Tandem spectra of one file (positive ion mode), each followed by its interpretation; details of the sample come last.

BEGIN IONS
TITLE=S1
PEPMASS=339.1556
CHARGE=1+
70.0655 45 C4H8N+
72.0811 30 C4H10N+
81.0337 16 C5H5O+
84.0445 15 C4H6NO+
84.0810 100 C5H10N+
86.0966 59 C5H12N+
96.0445 14 C5H6NO+
98.0967 12 C6H12N+
111.0444 27 C6H7O2+
114.1029 23
116.0709 26 C5H10NO2+
120.0811 22 C8H10N+
129.1028 17 C6H13N2O+
130.0867 33 C6H12NO2+
136.0762 12 C8H10NO+
165.0549 10 C9H9O3+
178.0865 12 C10H12NO2+
197.1294 11 C10H17N2O2+
206.0817 10 C11H12NO3+
224.0925 13 C11H14NO4+
253.1552 24 C13H21N2O3+ (C3H2O3 lost)
339.1556 26 precursor
END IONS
C16H23N2O6+; most likely C16H22N2O6 as [M+H]+. No structure assigned. (p = 0.76). tR 2.2 min.

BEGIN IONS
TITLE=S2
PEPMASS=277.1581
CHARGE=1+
61.0111 5 C2H5S+
70.0655 45 C4H8N+
72.0811 8
81.0338 2
84.0447 3
84.0810 10 C5H10N+
86.0966 8 C5H12N+
97.0634 3
98.0716 3
114.1028 3
116.0709 2 C5H10NO2+
118.0687 100 C5H12NS+
119.0721 5
120.0645 2
120.0812 5 C8H10N+
129.1027 3
136.0760 2
137.0602 2
229.1546 3 C11H21N2O3+ (CH4S lost)
260.0908 3
261.1241 3
277.1573 22 precursor
END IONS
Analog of Met-Leu (CSCCC(N)C(=O)NC(CC(C)C)C(=O)O); mass difference +14.0157, +CH2. Ion C12H25N2O3S+, neutral C12H24N2O3S. The link is tentative. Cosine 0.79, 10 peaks. tR 2.1 min.

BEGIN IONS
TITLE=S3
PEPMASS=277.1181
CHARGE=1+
70.0655 23 C4H8N+
81.0337 24 C5H5O+
84.0810 56 C5H10N+
86.0966 52 C5H12N+
97.0636 21
98.0714 20
111.0444 25 C6H7O2+
116.0709 14 C5H10NO2+
120.0812 18 C8H10N+
129.1026 14 C6H13N2O+
166.0866 38 C9H12NO2+
185.1080 15 C12H13N2+ (C2H4O4 lost)
186.0920 22 C12H12NO+ (C2H5NO3 lost)
190.0871 14 C11H12NO2+ (C3H5NO2 lost)
218.0815 57 C12H12NO3+ (C2H5NO lost)
230.1184 11
231.1129 56 C13H15N2O2+ (CH2O2 lost)
232.0975 11 C13H14NO3+ (CH3NO lost)
232.1169 14
233.1653 18
260.0919 13 C14H14NO4+ (NH3 lost)
277.1176 100 precursor
END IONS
Best ion formula, uncertain: C14H17N2O4+. (p = 0.83). tR 1.6 min.

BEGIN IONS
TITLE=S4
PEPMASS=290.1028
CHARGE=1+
70.0655 7 C4H8N+
72.0811 6 C4H10N+
81.0337 10 C5H5O+
84.0810 15 C5H10N+
86.0966 9
108.0445 13 C6H6NO+
109.0525 4 C6H7NO+•
116.0708 4 C5H10NO2+
126.0554 8 C6H8NO2+
128.1073 4
130.0867 25
142.1595 7
143.1183 9
144.1213 6
165.0549 8 C9H9O3+
188.0713 4 C11H10NO2+
230.0813 16 C13H12NO3+ (C2H4O2 lost)
231.0656 25 C13H11O4+ (C2H5NO lost)
272.0919 39 C15H14NO4+ (H2O lost)
273.0754 7 C15H13O5+ (NH3 lost)
273.0955 4
290.1024 100 precursor
END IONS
Ion formula C15H16NO5+; adduct and structure open. (p = 0.99). tR 1.8 min.

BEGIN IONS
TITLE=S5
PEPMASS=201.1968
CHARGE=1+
69.0702 3 C5H9+
70.0655 2
71.0859 8 C5H11+
86.0966 100 C5H12N+
87.0999 5
99.0805 7 C6H11O+
100.0759 3
103.1232 9 C5H15N2+ (C6H10O lost)
105.0701 4
106.0733 2
121.0651 7
128.1072 3 C7H14NO+ (C4H11N lost)
139.0757 3
184.1701 40 C11H22NO+ (NH3 lost)
185.0812 2
185.1735 5
201.1967 70 precursor
END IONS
Level 3: C11H24N2O | [M+H]+ | C(=O)(CCCCC)NCCCCCN or isomer. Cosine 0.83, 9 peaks. tR 2.2 min.

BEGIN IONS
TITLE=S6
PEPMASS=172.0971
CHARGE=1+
57.0704 14 C4H9+
67.0546 25 C5H7+
83.0858 15 C6H11+ (C2H3NO3 lost)
84.0810 52 C5H10N+ (C3H4O3 lost)
85.0650 16 C5H9O+ (C3H5NO2 lost)
86.0966 17 C5H12N+ (C3H2O3 lost)
90.0551 31 C3H8NO2+ (C5H6O lost)
93.0700 15 C7H9+ (CH5NO3 lost)
95.0857 56 C7H11+ (CH3NO3 lost)
100.1122 34 C6H14N+ (C2O3 lost)
109.1015 74
111.0807 34 C7H11O+ (CH3NO2 lost)
126.0917 100 C7H12NO+ (CH2O2 lost)
130.0867 77 C6H12NO2+ (C2H2O lost)
130.9669 13
137.0966 15
142.1469 15
144.0812 13
148.9773 22
155.1070 20
156.1022 17
172.0970 17 precursor
END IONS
C8H14NO3+; most likely C8H13NO3 as [M+H]+. No structure assigned. (p = 0.93). tR 1.9 min.

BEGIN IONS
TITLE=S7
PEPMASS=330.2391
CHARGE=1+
70.0655 21 C4H8N+
72.0811 11 C4H10N+
74.0604 7 C3H8NO+
81.0337 11 C5H5O+
84.0446 5 C4H6NO+
84.0810 12 C5H10N+
86.0965 27 C5H12N+
101.0711 9 C4H9N2O+
116.0708 65 C5H10NO2+
132.1022 4 C6H14NO2+
142.1230 100 C8H16NO+
143.1262 10
171.1128 4 C8H15N2O2+
172.0970 5 C8H14NO3+
187.1445 87 C9H19N2O2+
188.1477 4
215.1388 16 C10H19N2O3+
269.0805 4
285.1232 5
286.1072 4
286.1452 4
330.2388 67 precursor
END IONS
Ion formula C16H32N3O4+; adduct and structure open. (p = 0.95). tR 1.7 min.

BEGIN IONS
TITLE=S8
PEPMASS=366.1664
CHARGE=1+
70.0655 11 C4H8N+
72.0812 10 C4H10N+
84.0445 20 C4H6NO+
84.0810 19 C5H10N+
86.0603 13 C4H8NO+
86.0966 21 C5H12N+
114.0553 38 C5H8NO2+
120.0812 16 C8H10N+
136.0762 15 C8H10NO+
142.0503 100 C6H8NO3+
156.0812 9 C11H10N+
159.1131 15 C7H15N2O2+
170.0449 12 C7H8NO4+
188.0715 10 C11H10NO2+
203.1397 8 C9H19N2O3+
229.0977 11 C13H13N2O2+
230.0812 14 C13H12NO3+
245.1497 8 C11H21N2O4+
247.1084 9 C13H15N2O3+
303.1347 10 C16H19N2O4+ (CH5NO2 lost)
320.1599 10
366.1672 21 precursor
END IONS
Best ion formula, uncertain: C17H24N3O6+. (p = 0.57). tR 1.2 min.

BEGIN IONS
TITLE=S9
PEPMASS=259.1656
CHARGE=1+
70.0655 9 C4H8N+
72.0812 12 C4H10N+
84.0810 43 C5H10N+
86.0966 54 C5H12N+
87.0442 9 C4H7O2+
119.0164 8
126.0917 100 C7H12NO+
127.0951 8
141.0664 10 C6H9N2O2+
141.1028 14 C7H13N2O+
142.1229 15 C8H16NO+
145.0765 22 C9H9N2+
146.1180 7 C7H16NO2+
153.0550 18
166.0865 12 C9H12NO2+ (C3H11NO2 lost)
170.0603 40
185.1290 7 C9H17N2O2+ (C3H6O2 lost)
188.0712 79
189.1238 20 C8H17N2O3+ (C4H6O lost)
226.1077 12
241.0708 15
241.1549 14 C12H21N2O3+ (H2O lost)
END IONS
C12H23N2O4+; most likely C12H22N2O4 as [M+H]+. No structure assigned. Likely class: Carboxylic acids and derivatives. (p = 0.94). tR 1.8 min.

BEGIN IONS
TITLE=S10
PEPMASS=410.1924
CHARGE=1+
55.0548 4 C4H7+
70.0654 8 C4H8N+
72.0811 100 C4H10N+
73.0845 6
81.0337 14
84.0445 11 C4H6NO+
84.0810 16 C5H10N+
86.0965 13 C5H12N+
102.0551 19 C4H8NO2+
120.0808 5 C8H10N+
129.1026 5 C6H13N2O+
136.0761 22 C8H10NO+
137.0793 4
165.0550 6 C9H9O3+
182.0816 15 C9H12NO3+
183.1136 5 C9H15N2O2+
201.1240 63 C9H17N2O3+
202.1277 6
229.1186 35 C10H17N2O4+
247.1080 7
293.1132 10
357.2788 8
END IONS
Level 3: related to the [M+H]+ ion of Glu-Val-Phe, CC(C)C(NC(=O)C(N)CCC(=O)O)C(=O)NC(Cc1ccccc1)C(=O)O, with +O (+15.9949 Da). Likely C19H27N3O7, observed as [M+H]+. The scaffold is a hypothesis. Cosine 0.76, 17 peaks. tR 1.5 min.

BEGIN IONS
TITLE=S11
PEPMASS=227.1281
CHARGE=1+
67.0546 13 C5H7+
71.0495 13 C4H7O+
85.0650 100 C5H9O+
93.0700 10 C7H9+
100.1122 10
107.0857 13
111.0443 12 C6H7O2+
119.0859 13 C9H11+
121.0651 9
121.1014 15
131.0859 49 C10H11+ (C2H8O4 lost)
145.1015 23 C11H13+ (CH6O4 lost)
149.0964 53 C10H13O+ (C2H6O3 lost)
163.1119 23 C11H15O+ (CH2O2 + H2O lost)
165.0913 12 C10H13O2+ (C2H6O2 lost)
167.1069 34 C10H15O2+ (C2H4O2 lost)
169.0861 10
183.0922 18
191.1071 60 C12H15O2+ (2 H2O lost)
209.0925 23
209.1177 43 C12H17O3+ (H2O lost)
227.1280 19 precursor
END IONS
C12H18O4, [M+H]+: 12-hydroxyjasmonic acid or an isomer (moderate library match). O=C(O)CC1CCC(=O)C1CC=CCCO. (Fatty Acyls). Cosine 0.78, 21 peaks. tR 2.3 min.

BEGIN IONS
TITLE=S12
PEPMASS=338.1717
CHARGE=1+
70.0655 34 C4H8N+
72.0811 31 C4H10N+
74.0604 12 C3H8NO+
81.0338 12 C5H5O+
84.0810 39 C5H10N+
86.0966 22 C5H12N+
111.0444 10 C6H7O2+
114.0553 10 C5H8NO2+
114.1030 22 C5H12N3+
120.0811 41 C8H10N+
136.0764 18 C8H10NO+
144.1023 55 C7H14NO2+
161.0817 16 C7H13O4+
176.1076 25 C11H14NO+
180.1025 38 C10H14NO2+
191.1033 12 C7H15N2O4+
221.1290 21 C12H17N2O2+
249.1236 12 C13H17N2O3+ (C3H7NO2 lost)
293.1139 13 C14H17N2O5+ (C2H7N lost)
321.1448 100 C16H21N2O5+ (NH3 lost)
322.1480 17
338.1748 31 precursor
END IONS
Ion formula C16H24N3O5+; adduct and structure open. (p = 0.98). tR 1.3 min.

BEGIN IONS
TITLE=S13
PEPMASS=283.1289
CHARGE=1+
70.0655 43 C4H8N+
72.0812 27 C4H10N+
84.0810 43 C5H10N+
86.0966 60 C5H12N+
100.0759 23 C5H10NO+
116.0709 25 C5H10NO2+
136.0762 28 C8H10NO+
140.0711 41 C7H10NO2+
149.0711 18 C8H9N2O+
161.0712 27 C9H9N2O+
176.0948 34 C10H12N2O+•
195.0772 19 C9H11N2O3+ (C4H8O2 lost)
205.0976 100 C11H13N2O2+ (C2H6O3 lost)
207.0769 93 C10H11N2O3+ (C3H8O2 lost)
207.1135 35 C11H15N2O2+ (C2H4O3 lost)
219.1129 44 C12H15N2O2+ (CH2O2 + H2O lost)
233.0924 56 C12H13N2O3+ (CH6O2 lost)
235.1080 21 C12H15N2O3+ (CH4O2 lost)
237.1228 22
253.1185 49 C12H17N2O4+ (CH2O lost)
265.1187 97 C13H17N2O4+ (H2O lost)
283.1290 71 precursor
END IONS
C13H19N2O5+; most likely C13H18N2O5 as [M+H]+. No structure assigned. (p = 0.84). tR 2.2 min.

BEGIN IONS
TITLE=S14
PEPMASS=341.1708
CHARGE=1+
70.0655 33 C4H8N+
72.0812 15 C4H10N+
84.0810 100 C5H10N+
85.0843 9
86.0966 73 C5H12N+
110.0715 12
116.0708 28 C5H10NO2+
124.0873 8
127.0395 9 C6H7O3+
130.0867 48 C6H12NO2+
136.0762 9 C8H10NO+
152.0710 24 C8H10NO2+
156.0771 16
200.1400 12
237.1601 9 C13H21N2O2+
266.1027 8 C13H16NO5+ (C3H9NO lost)
267.1340 10 C13H19N2O4+ (C3H6O2 lost)
281.1499 63 C14H21N2O4+ (C2H4O2 lost)
282.1528 10
297.1813 31 C15H25N2O4+ (CO2 lost)
298.1842 8
323.1609 18 C16H23N2O5+ (H2O lost)
END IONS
Ion formula C16H25N2O6+; adduct and structure open. (p = 1.00). tR 1.4 min.

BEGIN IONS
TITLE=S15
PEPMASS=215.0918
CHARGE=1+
55.0184 3
81.0701 4 C6H9+
105.0701 2
107.0858 2
109.0651 16 C7H9O+
121.0651 3
123.0808 4
125.0601 5 C7H9O2+ (C3H6O3 lost)
133.0652 4 C9H9O+ (CH6O4 lost)
135.0808 2
137.0602 12 C8H9O2+ (C2H6O3 lost)
151.0757 8 C9H11O2+ (CH2O2 + H2O lost)
155.0706 100 C8H11O3+ (C2H4O2 lost)
156.0739 9
169.0862 5 C9H13O3+ (CH2O2 lost)
179.0706 5 C10H11O3+ (2 H2O lost)
197.0816 7 C10H13O4+ (H2O lost)
215.0917 2 precursor
END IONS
C10H15O5+; most likely C10H14O5 as [M+H]+. No structure assigned. (p = 0.98). tR 1.4 min.

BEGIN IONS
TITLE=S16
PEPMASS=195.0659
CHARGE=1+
55.0184 8 C3H3O+
89.0598 27
105.0701 19 C8H9+ (C2H2O4 lost)
107.0493 10 C7H7O+ (C3H4O3 lost)
108.0446 12
109.0650 8 C7H9O+ (C3H2O3 lost)
121.0651 11 C8H9O+ (C2H2O3 lost)
125.0600 26 C7H9O2+ (C3H2O2 lost)
133.0653 9 C9H9O+ (CH2O3 lost)
136.0762 8
137.0602 38 C8H9O2+ (C2H2O2 lost)
149.0600 32 C9H9O2+ (CH2O2 lost)
149.0711 12
151.0757 13 C9H11O2+ (CO2 lost)
153.0549 37 C8H9O3+ (C2H2O lost)
153.1024 10
154.0865 9
167.0709 12 C9H11O3+ (CO lost)
177.0549 42 C10H9O3+ (H2O lost)
178.0868 9
179.0708 7
195.0658 100 precursor
END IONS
C10H11O4+ fits the precursor and fragments; [M+H]+ of C10H10O4. Structure not assigned. tR 1.2 min.

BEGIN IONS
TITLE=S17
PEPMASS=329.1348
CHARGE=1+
150.0791 6
176.0948 11 C10H12N2O+•
187.0870 6 C11H11N2O+
189.1028 7 C11H13N2O+
196.0849 4
205.0975 9 C11H13N2O2+
207.0770 3
207.1132 4
211.0717 8 C9H11N2O4+
215.0818 3
226.0949 5
233.0922 19 C12H13N2O3+ (C2H8O4 lost)
235.1079 8 C12H15N2O3+ (C2H6O4 lost)
247.1078 5 C13H15N2O3+ (CH6O4 lost)
251.1027 3
253.1184 10 C12H17N2O4+ (C2H4O3 lost)
265.1184 6 C13H17N2O4+ (CH2O2 + H2O lost)
279.0977 100 C13H15N2O5+ (CH6O2 lost)
280.1012 15
283.1290 6 C13H19N2O5+ (CH2O2 lost)
299.1238 9 C13H19N2O6+ (CH2O lost)
329.1345 23 precursor
END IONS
Ion formula C14H21N2O7+; adduct and structure open. Likely class: Carboxylic acids and derivatives. (p = 0.97). tR 2.2 min.

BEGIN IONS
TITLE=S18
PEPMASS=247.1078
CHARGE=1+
72.0812 14 C4H10N+
81.0337 6 C5H5O+
84.0809 5 C5H10N+
86.0966 25
87.0999 10
130.0655 7 C9H8N+
132.0811 5 C9H10N+
144.0813 10 C10H10N+
146.0606 6 C9H8NO+
156.0810 100 C11H10N+ (C2H5NO3 lost)
157.0843 12
160.0759 5 C10H10NO+ (C3H5NO2 lost)
170.0605 11 C11H8NO+ (C2H7NO2 lost)
174.0918 18 C11H12NO+ (C2H3NO2 lost)
184.0763 9 C12H10NO+ (CH5NO2 lost)
188.0711 19 C11H10NO2+ (C2H5NO lost)
202.0867 8 C12H12NO2+ (CH3NO lost)
212.0710 4 C13H10NO2+ (H2O + NH3 lost)
229.0972 14 C13H13N2O2+ (H2O lost)
230.0482 13
230.0814 28 C13H12NO3+ (NH3 lost)
247.1070 22 precursor
END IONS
C13H15N2O3+; most likely C13H14N2O3 as [M+H]+. No structure assigned. (p = 0.93). tR 1.8 min.
Structure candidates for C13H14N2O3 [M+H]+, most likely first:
  43% O=C(O)C1Cc2c([nH]c3ccccc23)C(CO)N1
  4% 2-amino-5-(1H-indol-3-yl)-4-oxopentanoic acid, NC(CC(=O)Cc1c[nH]c2ccccc12)C(=O)O
  53% something else

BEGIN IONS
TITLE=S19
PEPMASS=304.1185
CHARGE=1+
70.0655 25 C4H8N+
72.0812 30 C4H10N+
84.0810 45 C5H10N+
86.0966 37 C5H12N+
100.0759 64 C5H10NO+
105.0701 67 C8H9+
111.0443 26 C6H7O2+
116.0709 13 C5H10NO2+
120.0811 22 C8H10N+
121.0287 43 C7H5O2+
130.0867 11 C6H12NO2+
137.0603 24 C8H9O2+
146.0816 43 C6H12NO3+
150.0553 87 C8H8NO2+
154.0436 20
158.1177 12
159.1130 12
173.0844 19 C11H11NO+•
259.1650 18
285.1241 23
286.1074 27 C16H16NO4+ (H2O lost)
304.1182 100 precursor
END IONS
C16H18NO5+; most likely C16H17NO5 as [M+H]+. No structure assigned. (p = 0.82). tR 1.2 min.

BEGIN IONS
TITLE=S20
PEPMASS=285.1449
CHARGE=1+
70.0655 24 C4H8N+
72.0812 8 C4H10N+
84.0809 27 C5H10N+
86.0966 18 C5H12N+
116.0709 59 C5H10NO2+
142.1231 9 C8H16NO+
143.1183 23 C7H15N2O+
149.0712 12 C8H9N2O+
178.1105 9
179.0816 12 C9H11N2O2+
189.1027 34 C11H13N2O+ (C2H8O4 lost)
191.1186 10 C11H15N2O+ (C2H6O4 lost)
207.0767 11 C10H11N2O3+ (C3H10O2 lost)
209.0928 13 C10H13N2O3+ (C3H8O2 lost)
221.0925 11 C11H13N2O3+ (C2H8O2 lost)
235.1080 100 C12H15N2O3+ (CH6O2 lost)
236.1110 15
237.1234 10 C12H17N2O3+ (CH4O2 lost)
255.1338 13 C12H19N2O4+ (CH2O lost)
267.0981 14
267.1347 7 C13H19N2O4+ (H2O lost)
285.1448 57 precursor
END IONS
C13H21N2O5+; most likely C13H20N2O5 as [M+H]+. No structure assigned. (p = 0.84). tR 1.7 min.

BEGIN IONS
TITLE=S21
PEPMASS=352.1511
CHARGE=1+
70.0655 37 C4H8N+
72.0812 23 C4H10N+
84.0810 46 C5H10N+
86.0966 32 C5H12N+
91.8901 13
102.0552 11 C4H8NO2+
110.0713 10 C5H8N3+
114.1028 24
120.0811 100 C8H10N+
121.0846 15
124.0397 10 C6H6NO2+
129.1026 12 C6H13N2O+
130.0868 25
136.0763 15 C8H10NO+
141.0663 88 C6H9N2O2+
144.1024 55
159.0766 57 C6H11N2O3+
166.0866 95 C9H12NO2+
173.0838 18
187.0719 47 C7H11N2O4+
200.0707 10
336.1552 17
END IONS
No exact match. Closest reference: Glu-Val-Phe, CC(C)C(NC(=O)C(N)CCC(=O)O)C(=O)NC(Cc1ccccc1)C(=O)O ([M+H]+ 394.1973), shifted by -42.0470 (-C3H6). Ion C16H22N3O6+, neutral C16H21N3O6. The link is tentative. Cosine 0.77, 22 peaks. tR 1.5 min.

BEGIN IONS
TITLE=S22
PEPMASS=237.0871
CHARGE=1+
84.0447 6 C4H6NO+
84.0810 10 C5H10N+
86.0966 14
87.0444 6 C4H7O2+
89.0600 6 C4H9O2+
120.0811 100 C8H10N+
121.0847 7
129.1027 6
137.1082 6 C8H13N2+ (C3O4 lost)
138.0556 6 C7H8NO2+ (C4H5NO2 lost)
142.0504 7 C6H8NO3+ (C5H5NO lost)
149.0713 38 C8H9N2O+ (C3H4O3 lost)
160.0795 7
163.0872 6 C9H11N2O+ (C2H2O3 lost)
177.0664 21 C9H9N2O2+ (C2H4O2 lost)
191.0823 8 C10H11N2O2+ (CH2O2 lost)
192.0661 13 C10H10NO3+ (CH3NO lost)
192.1028 17
219.0638 14
220.0613 7 C11H10NO4+ (NH3 lost)
220.0974 8
237.0874 6 precursor
END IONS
Ion formula C11H13N2O4+; adduct and structure open. (p = 0.99). tR 1.4 min.

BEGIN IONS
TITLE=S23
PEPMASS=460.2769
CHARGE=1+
70.0656 15 C4H8N+
72.0811 23 C4H10N+
74.0604 7 C3H8NO+
84.0810 23 C5H10N+
86.0966 100 C5H12N+
87.0999 6
110.0715 5 C5H8N3+
114.1029 7 C5H12N3+
116.0709 11 C5H10NO2+
120.0810 5 C8H10N+
129.1025 11 C6H13N2O+
130.0867 6 C6H12NO2+
136.0761 6 C8H10NO+
157.1337 13 C8H17N2O+
159.1130 36 C7H15N2O2+
161.0924 7 C6H13N2O3+
185.1290 16 C9H17N2O2+
187.1082 29 C8H15N2O3+
200.1287 7 C10H18NO3+
263.1757 11 C15H23N2O2+
274.1773 5 C12H24N3O4+
300.1918 13 C14H26N3O4+
END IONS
C20H38N5O7+; most likely C20H37N5O7 as [M+H]+. No structure assigned. Likely class: Carboxylic acids and derivatives. (p = 0.91). tR 2.1 min.
Structure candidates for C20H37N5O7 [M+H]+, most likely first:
  11% CCC(C)C(NC(=O)C(NC(=O)C(N)CO)C(C)C)C(=O)NC(C)C(=O)NC(C)C(=O)O (in silico)
  89% something else

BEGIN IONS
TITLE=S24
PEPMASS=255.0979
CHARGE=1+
70.0655 7 C4H8N+
72.0811 27 C4H10N+
84.0810 6 C5H10N+
86.0966 5 C5H12N+
87.0442 4
89.0598 4
112.0759 5 C6H10NO+
136.0763 4 C8H10NO+
137.0601 4
140.0711 6 C7H10NO2+
149.0713 76 C8H9N2O+
150.0740 7
150.0794 4
151.0869 5 C8H11N2O+
163.0867 6 C9H11N2O+ (C2H4O4 lost)
177.0663 100 C9H9N2O2+ (C2H6O3 lost)
178.0693 11
179.0818 4 C9H11N2O2+ (C2H4O3 lost)
180.0660 5 C9H10NO3+ (C2H5NO2 lost)
191.0821 12 C10H11N2O2+ (CH2O2 + H2O lost)
210.0765 3
237.0874 9 C11H13N2O4+ (H2O lost)
END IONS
Ion formula C11H15N2O5+; adduct and structure open. (p = 0.99). tR 1.4 min.

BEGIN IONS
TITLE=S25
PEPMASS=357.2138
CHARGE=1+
58.0657 32 C3H8N+
70.0655 100 C4H8N+
72.0811 83 C4H10N+
84.0447 20 C4H6NO+
84.0810 51 C5H10N+
86.0966 70 C5H12N+
110.0717 12 C5H8N3+
115.0870 16 C5H11N2O+
116.0709 85 C5H10NO2+
129.0663 21 C5H9N2O2+
129.1027 32 C6H13N2O+
132.1024 19 C6H14NO2+
175.1196 12 C6H15N4O2+
181.0979 15 C9H13N2O2+
184.0432 15
187.1084 19 C8H15N2O3+
196.1453 27 C10H18N3O+
197.1291 42 C10H17N2O2+
209.0925 19 C10H13N2O3+
214.1555 39 C10H20N3O2+
224.1396 12 C11H18N3O2+
245.1135 19 C10H17N2O5+
END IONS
C16H29N4O5+; most likely C16H28N4O5 as [M+H]+. No structure assigned. Likely class: Carboxylic acids and derivatives. (p = 0.95). tR 1.3 min.
Structure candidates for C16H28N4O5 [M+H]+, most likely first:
  12% Gln-Ile-Pro, CCC(C)C(NC(=O)C(N)CCC(N)=O)C(=O)N1CCCC1C(=O)O
  8% Gln-Leu-Pro, CC(C)CC(NC(=O)C(N)CCC(N)=O)C(=O)N1CCCC1C(=O)O
  80% something else

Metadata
Organism or sample type: Homo sapiens
Acquired on: Q Exactive
Preparation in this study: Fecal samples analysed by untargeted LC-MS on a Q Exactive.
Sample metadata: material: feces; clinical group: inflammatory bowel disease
Project: IBD Stool Samples Metabolomics
Keywords: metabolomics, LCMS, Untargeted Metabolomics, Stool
